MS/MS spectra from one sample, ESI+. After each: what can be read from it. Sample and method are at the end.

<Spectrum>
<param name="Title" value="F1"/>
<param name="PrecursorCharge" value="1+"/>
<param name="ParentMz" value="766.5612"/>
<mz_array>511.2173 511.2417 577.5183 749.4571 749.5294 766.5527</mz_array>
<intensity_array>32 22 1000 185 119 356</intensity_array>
<ann>"" "" "C37H69O4+" "" "C40H78O10P+" "precursor"</ann>
</Spectrum>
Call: PG 34:1, C40H77O10P, [M+NH4]+; phosphatidylglycerol (or its isomer BMP) by its class-specific fragments. Retention 5.7 min.

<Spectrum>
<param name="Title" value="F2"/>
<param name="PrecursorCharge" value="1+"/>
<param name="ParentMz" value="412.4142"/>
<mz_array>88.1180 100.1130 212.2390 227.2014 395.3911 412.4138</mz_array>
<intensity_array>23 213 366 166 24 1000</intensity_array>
<ann>"" "C6H14N+" "C14H30N+" "C14H27O2+" "C26H51O2+" "precursor"</ann>
</Spectrum>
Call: Ion C26H54NO2+, likely [M+H]+ of C26H53NO2; structure open. Estimated probability 0.96. Retention 5.8 min.
Ranked candidates for C26H53NO2 [M+H]+: N-dodecyl-N-(2-hydroxyethyl)dodecanamide, CCCCCCCCCCCCN(CCO)C(=O)CCCCCCCCCCC (18%); CCCCCCCCCCCCNCCOC(=O)CCCCCCCCCCC (in silico) (5%); none of these (77%)

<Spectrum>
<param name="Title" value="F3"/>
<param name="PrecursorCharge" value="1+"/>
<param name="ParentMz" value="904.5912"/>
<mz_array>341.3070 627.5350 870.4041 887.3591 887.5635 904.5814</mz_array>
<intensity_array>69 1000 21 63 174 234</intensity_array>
<ann>"C21H41O3+" "C41H71O4+" "" "" "C47H84O13P+" "precursor"</ann>
</Spectrum>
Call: Fragments are those of a phosphatidylinositol. Mass fits PI 38:4, C47H83O13P, as [M+NH4]+. Retention 5.8 min.

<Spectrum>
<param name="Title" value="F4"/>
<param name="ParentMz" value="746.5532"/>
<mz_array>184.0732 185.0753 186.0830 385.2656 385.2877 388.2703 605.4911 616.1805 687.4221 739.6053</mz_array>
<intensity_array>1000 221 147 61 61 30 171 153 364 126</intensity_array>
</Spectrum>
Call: Unknown. Retention 6.0 min.

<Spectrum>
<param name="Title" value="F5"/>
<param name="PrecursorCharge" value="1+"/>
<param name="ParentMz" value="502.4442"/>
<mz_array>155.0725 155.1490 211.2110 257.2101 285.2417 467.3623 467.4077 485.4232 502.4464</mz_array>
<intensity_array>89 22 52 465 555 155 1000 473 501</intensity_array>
<ann>"" "" "" "C15H29O3+" "C17H33O3+" "" "C29H55O4+" "C29H57O5+" "precursor"</ann>
</Spectrum>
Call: DG 12:0_14:0, C29H56O5, [M+NH4]+; diacylglycerol by its class-specific fragments. Retention 6.1 min.

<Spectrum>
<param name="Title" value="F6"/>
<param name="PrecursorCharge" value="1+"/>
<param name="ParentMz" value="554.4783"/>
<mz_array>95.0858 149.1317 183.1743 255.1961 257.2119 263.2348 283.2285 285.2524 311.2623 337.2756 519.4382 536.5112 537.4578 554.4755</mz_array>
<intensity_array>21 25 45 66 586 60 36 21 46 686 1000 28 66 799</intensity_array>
<ann>"" "" "C12H23O+" "C15H27O3+" "C15H29O3+" "" "" "" "" "C21H37O3+" "C33H59O4+" "" "" "precursor"</ann>
</Spectrum>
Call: Lipid: DG 12:0_18:2 (C33H60O5, [M+NH4]+). Retention 6.4 min.

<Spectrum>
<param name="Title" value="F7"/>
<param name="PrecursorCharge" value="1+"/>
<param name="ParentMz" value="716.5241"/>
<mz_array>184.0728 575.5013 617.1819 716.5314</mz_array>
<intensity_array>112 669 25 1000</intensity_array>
<ann>"C5H15NO4P+" "C37H67O4+" "" "precursor"</ann>
</Spectrum>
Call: Formula only (level 4): ion C39H75NO8P+; adduct uncertain. Retention 6.4 min.

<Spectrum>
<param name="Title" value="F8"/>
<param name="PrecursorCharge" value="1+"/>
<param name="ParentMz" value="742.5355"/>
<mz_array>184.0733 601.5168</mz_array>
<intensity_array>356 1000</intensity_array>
<ann>"C5H15NO4P+" "C39H69O4+"</ann>
</Spectrum>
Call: The ion is C41H77NO8P+. Estimated probability 0.98. Retention 6.6 min.

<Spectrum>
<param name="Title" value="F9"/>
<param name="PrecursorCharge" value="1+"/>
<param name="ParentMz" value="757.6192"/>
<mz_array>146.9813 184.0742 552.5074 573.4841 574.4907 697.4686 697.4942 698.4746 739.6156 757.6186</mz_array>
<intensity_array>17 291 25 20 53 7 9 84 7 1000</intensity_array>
<ann>"" "C5H15NO4P+" "" "" "" "" "" "" "" "precursor"</ann>
</Spectrum>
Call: [M+H]+ of SM 38:2;O2, C43H85N2O6P. Estimated probability 0.99. Retention 6.7 min.

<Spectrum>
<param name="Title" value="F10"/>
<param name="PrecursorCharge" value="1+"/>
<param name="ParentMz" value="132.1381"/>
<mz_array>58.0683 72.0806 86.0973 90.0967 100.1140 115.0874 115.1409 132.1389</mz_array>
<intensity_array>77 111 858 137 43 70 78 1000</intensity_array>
<ann>"" "C4H10N+" "C5H12N+" "" "" "" "" "precursor"</ann>
</Spectrum>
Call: Ion C7H18NO+, likely [M+H]+ of C7H17NO; structure open. Class: Organonitrogen compounds. Estimated probability 0.91. Retention 6.7 min.

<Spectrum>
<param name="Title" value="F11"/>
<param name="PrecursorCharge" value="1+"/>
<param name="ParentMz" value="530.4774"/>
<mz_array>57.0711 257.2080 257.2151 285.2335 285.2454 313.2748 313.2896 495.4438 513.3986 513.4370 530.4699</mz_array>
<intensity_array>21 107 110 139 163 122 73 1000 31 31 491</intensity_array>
<ann>"" "" "C18H27N+•" "" "C20H31N+•" "C19H37O3+" "" "C31H59O4+" "" "" ""</ann>
</Spectrum>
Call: Best ion formula, uncertain: C31H64NO5+. Retention 6.8 min.

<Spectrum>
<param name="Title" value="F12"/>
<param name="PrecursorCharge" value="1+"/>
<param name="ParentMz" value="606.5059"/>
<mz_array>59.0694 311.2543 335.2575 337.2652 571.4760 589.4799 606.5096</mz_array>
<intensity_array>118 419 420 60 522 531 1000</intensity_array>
<ann>"" "" "C21H35O3+" "" "C37H63O4+" "C37H65O5+" "precursor"</ann>
</Spectrum>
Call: Ion C37H68NO5+, likely [M+NH4]+ of C37H64O5; structure open. Estimated probability 0.97. Retention 6.8 min.

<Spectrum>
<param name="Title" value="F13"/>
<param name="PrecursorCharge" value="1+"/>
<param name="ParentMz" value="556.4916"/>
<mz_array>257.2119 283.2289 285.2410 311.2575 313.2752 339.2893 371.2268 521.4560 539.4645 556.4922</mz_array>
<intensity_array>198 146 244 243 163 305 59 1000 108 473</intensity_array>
<ann>"C15H29O3+" "C17H31O3+" "C17H33O3+" "C19H35O3+" "C19H37O3+" "C21H39O3+" "" "C33H61O4+" "C33H63O5+" "precursor"</ann>
</Spectrum>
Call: Lipid: DG 30:1 (C33H62O5, [M+NH4]+). Retention 6.8 min.

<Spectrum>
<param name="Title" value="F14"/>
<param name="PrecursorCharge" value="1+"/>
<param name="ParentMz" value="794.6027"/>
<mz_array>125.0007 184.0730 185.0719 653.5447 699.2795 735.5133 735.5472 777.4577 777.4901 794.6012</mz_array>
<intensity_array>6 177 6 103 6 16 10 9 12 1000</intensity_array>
<ann>"" "C5H15NO4P+" "" "" "" "" "" "" "" "precursor"</ann>
</Spectrum>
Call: [M+H]+ of PC O-38:5, C46H84NO7P (rule-based lipid annotation). Retention 6.9 min.

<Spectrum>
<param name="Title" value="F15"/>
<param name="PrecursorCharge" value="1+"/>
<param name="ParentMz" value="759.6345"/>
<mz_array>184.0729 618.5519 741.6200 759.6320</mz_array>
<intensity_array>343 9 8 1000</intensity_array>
<ann>"C5H15NO4P+" "" "" "precursor"</ann>
</Spectrum>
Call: SM 38:1;O2, C43H87N2O6P, [M+H]+; sphingomyelin by its class-specific fragments. Only the total of carbons and double bonds is known. Retention 7.2 min.

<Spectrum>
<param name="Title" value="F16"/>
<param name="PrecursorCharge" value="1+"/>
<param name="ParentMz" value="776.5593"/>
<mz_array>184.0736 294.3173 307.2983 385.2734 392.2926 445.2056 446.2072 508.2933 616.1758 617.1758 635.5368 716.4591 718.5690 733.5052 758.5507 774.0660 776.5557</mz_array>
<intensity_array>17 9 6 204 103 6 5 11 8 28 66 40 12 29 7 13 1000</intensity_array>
<ann>"C5H15NO4P+" "C20H40N+" "" "" "" "" "" "" "" "" "" "" "" "C42H72NO7P+•" "" "" "precursor"</ann>
</Spectrum>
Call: The ion is C45H79NO7P+. Estimated probability 1.00. Retention 7.2 min.

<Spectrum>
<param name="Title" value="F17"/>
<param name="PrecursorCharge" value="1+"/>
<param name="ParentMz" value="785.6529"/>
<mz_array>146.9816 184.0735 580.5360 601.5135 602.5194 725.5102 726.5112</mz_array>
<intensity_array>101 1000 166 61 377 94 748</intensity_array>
<ann>"" "C5H15NO4P+" "" "" "" "" ""</ann>
</Spectrum>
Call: [M+H]+ of SM 40:2;O2, C45H89N2O6P. Estimated probability 0.98. Retention 7.3 min.

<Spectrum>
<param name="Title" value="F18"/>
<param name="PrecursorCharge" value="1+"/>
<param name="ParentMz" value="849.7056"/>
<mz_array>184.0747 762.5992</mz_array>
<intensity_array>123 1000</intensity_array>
<ann>"" "C42H85NO8P+"</ann>
</Spectrum>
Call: The ion is C47H98N2O8P+. Estimated probability 0.96. Retention 7.4 min.

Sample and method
Method: QTOF positive mode
Run type: pooled QC
Project: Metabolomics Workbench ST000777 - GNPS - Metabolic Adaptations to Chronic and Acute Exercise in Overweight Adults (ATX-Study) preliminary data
Tags: Metabolomics Workbench, ST000777, MS analysis
